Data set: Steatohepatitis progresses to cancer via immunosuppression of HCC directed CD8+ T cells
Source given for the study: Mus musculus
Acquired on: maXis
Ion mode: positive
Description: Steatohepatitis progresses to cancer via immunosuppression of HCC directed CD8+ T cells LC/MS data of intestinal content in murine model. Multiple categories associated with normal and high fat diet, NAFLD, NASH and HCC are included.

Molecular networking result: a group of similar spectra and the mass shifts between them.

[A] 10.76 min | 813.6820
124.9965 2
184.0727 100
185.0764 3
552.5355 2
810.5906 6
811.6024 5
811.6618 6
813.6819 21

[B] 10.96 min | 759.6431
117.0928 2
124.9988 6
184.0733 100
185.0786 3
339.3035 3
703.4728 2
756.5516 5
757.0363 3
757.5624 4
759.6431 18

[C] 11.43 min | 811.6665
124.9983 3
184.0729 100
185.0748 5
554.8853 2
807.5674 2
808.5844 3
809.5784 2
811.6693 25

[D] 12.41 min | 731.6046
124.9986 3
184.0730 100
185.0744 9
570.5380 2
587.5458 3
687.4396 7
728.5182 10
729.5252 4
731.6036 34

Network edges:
A - D: 82.0774 (+C6H10)
A - C: 2.0155 (+H2)
A - B: 54.0389 (+C4H6)

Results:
A: Level 3: SM 42:2;O2 | C47H93N2O6P | [M+H]+. Only the total of carbons and double bonds is known.
D: [M+H]+ of SM 36:1;O2, C41H83N2O6P (rule-based lipid annotation). Only the total of carbons and double bonds is known.
C: sphingomyelin; SM 42:3;O2; C47H91N2O6P; [M+H]+.
B: Lipid SM 38:1;O2 (C43H87N2O6P, [M+H]+); chains and positions are not fixed.
